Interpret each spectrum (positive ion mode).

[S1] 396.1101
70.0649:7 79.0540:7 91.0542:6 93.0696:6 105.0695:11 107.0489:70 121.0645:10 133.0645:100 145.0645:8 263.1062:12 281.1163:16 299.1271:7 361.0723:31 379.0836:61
Composition C18H22NO7S+; not identified further. Class: Furanoid lignans. Estimated probability 0.99. Observed at 4.8 min.
Peak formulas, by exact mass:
79.0540 C6H7+
91.0542 C7H7+
93.0696 C7H9+
105.0695 C8H9+
107.0489 C7H7O+
121.0645 C8H9O+
133.0645 C9H9O+
145.0645 C10H9O+
299.1271 C18H19O4+ (loss of H3NO3S)
361.0723 C18H17O6S+ (loss of H2O + NH3)
379.0836 C18H19O7S+ (loss of NH3)

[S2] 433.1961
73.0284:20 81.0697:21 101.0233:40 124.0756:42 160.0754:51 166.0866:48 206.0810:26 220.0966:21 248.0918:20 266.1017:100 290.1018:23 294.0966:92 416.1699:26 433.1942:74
Composition C22H29N2O7+; not identified further. Estimated probability 0.96. Observed at 5.1 min.
Peak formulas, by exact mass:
73.0284 C3H5O2+
81.0697 C6H9+
101.0233 C4H5O3+
124.0756 C7H10NO+
160.0754 C10H10NO+
166.0866 C9H12NO2+
206.0810 C11H12NO3+
220.0966 C12H14NO3+
248.0918 C13H14NO4+
266.1017 C13H16NO5+
290.1018 C15H16NO5+
294.0966 C14H16NO6+
416.1699 C22H26NO7+ (loss of NH3)
433.1942 C22H29N2O7+ precursor

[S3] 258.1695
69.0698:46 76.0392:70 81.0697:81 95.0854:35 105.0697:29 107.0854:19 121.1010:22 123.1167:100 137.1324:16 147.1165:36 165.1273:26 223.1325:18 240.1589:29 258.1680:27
Composition C13H24NO4+; not identified further. Class: Carboxylic acids and derivatives. Estimated probability 0.99. Observed at 5.3 min.
Peak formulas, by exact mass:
69.0698 C5H9+
76.0392 C2H6NO2+
81.0697 C6H9+
95.0854 C7H11+
105.0697 C8H9+
107.0854 C8H11+
121.1010 C9H13+
123.1167 C9H15+
137.1324 C10H17+
147.1165 C11H15+
165.1273 C11H17O+ (loss of C2H7NO3)
223.1325 C13H19O3+ (loss of H2O + NH3)
240.1589 C13H22NO3+ (loss of H2O)
258.1680 C13H24NO4+ precursor

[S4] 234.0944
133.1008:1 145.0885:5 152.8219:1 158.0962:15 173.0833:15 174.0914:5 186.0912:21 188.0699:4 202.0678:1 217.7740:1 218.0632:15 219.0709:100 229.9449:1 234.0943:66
Ion formula probably C13H16NOS+. Estimated probability 0.79. Observed at 5.7 min.
Peak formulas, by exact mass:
158.0962 C11H12N+ (loss of C2H4OS)
173.0833 C11H11NO+•
174.0914 C11H12NO+ (loss of C2H4S)
186.0912 C12H12NO+ (loss of CH4S)
218.0632 C12H12NOS+ (loss of CH4)
219.0709 C12H13NOS+•
234.0943 C13H16NOS+ precursor

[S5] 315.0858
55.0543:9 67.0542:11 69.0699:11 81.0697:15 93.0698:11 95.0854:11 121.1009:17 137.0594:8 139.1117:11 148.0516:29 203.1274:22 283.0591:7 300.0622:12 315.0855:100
C17H15O6+; most likely C17H14O6 as [M+H]+. No structure assigned. Estimated probability 0.99. Observed at 5.9 min.
Peak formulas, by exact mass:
55.0543 C4H7+
67.0542 C5H7+
69.0699 C5H9+
81.0697 C6H9+
93.0698 C7H9+
137.0594 C8H9O2+
148.0516 C9H8O2+•
283.0591 C16H11O5+ (loss of CH4O)
300.0622 C16H12O6+•
315.0855 C17H15O6+ precursor
Candidates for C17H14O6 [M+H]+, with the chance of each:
47% COc1ccc(C=C2Oc3cc(O)cc(O)c3C2=O)c(OC)c1
11% COc1ccc(C=C2Oc3c(ccc(O)c3O)C2=O)c(OC)c1
3% COc1ccc(OC)c(C=C2Oc3cc(O)cc(O)c3C2=O)c1
39% something else

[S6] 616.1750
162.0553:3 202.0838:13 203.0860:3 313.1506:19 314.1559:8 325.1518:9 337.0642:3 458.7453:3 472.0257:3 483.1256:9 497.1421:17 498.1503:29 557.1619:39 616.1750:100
No confident match or formula. Observed at 6.0 min.

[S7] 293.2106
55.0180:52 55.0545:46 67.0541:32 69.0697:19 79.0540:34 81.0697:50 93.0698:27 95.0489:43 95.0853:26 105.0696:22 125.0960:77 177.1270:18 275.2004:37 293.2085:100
C18H30O4, seen as [M+H-H2O]+: FA 18:3;O2. Only the carbons, unsaturation and extra oxygens of the chain are known. Observed at 6.8 min.
Peak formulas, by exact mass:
55.0180 C3H3O+
55.0545 C4H7+
67.0541 C5H7+
69.0697 C5H9+
79.0540 C6H7+
81.0697 C6H9+
93.0698 C7H9+
95.0489 C6H7O+
95.0853 C7H11+
105.0696 C8H9+
125.0960 C8H13O+
177.1270 C12H17O+
275.2004 C18H27O2+ (loss of H2O)
293.2085 C18H29O3+ precursor

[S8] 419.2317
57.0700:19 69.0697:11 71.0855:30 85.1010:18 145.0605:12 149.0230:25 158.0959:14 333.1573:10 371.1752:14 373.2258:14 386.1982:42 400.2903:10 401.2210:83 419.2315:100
C26H31N2O3+; most likely C26H30N2O3 as [M+H]+. No structure assigned. Estimated probability 0.72. Observed at 7.2 min.
Peak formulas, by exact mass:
57.0700 C4H9+
69.0697 C5H9+
71.0855 C5H11+
85.1010 C6H13+
145.0605 C5H9N2O3+
149.0230 C8H5O3+
158.0959 C11H12N+
371.1752 C24H23N2O2+ (loss of C2H8O)
373.2258 C25H29N2O+ (loss of CH2O2)
386.1982 C25H26N2O2+•
401.2210 C26H29N2O2+ (loss of H2O)
419.2315 C26H31N2O3+ precursor

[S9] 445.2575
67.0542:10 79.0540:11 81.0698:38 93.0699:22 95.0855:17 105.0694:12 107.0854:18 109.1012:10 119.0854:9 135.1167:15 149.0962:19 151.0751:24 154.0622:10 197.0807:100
Composition C26H37O6+; not identified further. Estimated probability 0.96. Observed at 7.7 min.
Peak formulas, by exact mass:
67.0542 C5H7+
79.0540 C6H7+
81.0698 C6H9+
93.0699 C7H9+
95.0855 C7H11+
105.0694 C8H9+
107.0854 C8H11+
109.1012 C8H13+
119.0854 C9H11+
135.1167 C10H15+
149.0962 C10H13O+
151.0751 C9H11O2+
197.0807 C10H13O4+

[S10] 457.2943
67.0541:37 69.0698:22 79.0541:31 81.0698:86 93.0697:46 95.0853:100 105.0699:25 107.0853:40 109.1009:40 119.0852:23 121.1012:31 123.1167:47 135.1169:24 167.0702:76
Ion formula probably C28H41O5+. Estimated probability 0.78. Observed at 7.8 min.
Peak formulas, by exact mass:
67.0541 C5H7+
69.0698 C5H9+
79.0541 C6H7+
81.0698 C6H9+
93.0697 C7H9+
95.0853 C7H11+
105.0699 C8H9+
107.0853 C8H11+
109.1009 C8H13+
119.0852 C9H11+
121.1012 C9H13+
123.1167 C9H15+
135.1169 C10H15+
167.0702 C9H11O3+

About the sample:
Organism or sample type: Mus musculus
Mass spectrometer: Q Exactive
Preparation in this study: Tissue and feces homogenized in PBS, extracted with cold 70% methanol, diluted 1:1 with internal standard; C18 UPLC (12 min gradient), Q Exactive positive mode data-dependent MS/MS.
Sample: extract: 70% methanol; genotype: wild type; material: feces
Dataset: BAAT knockout mouse metabolome
Accession: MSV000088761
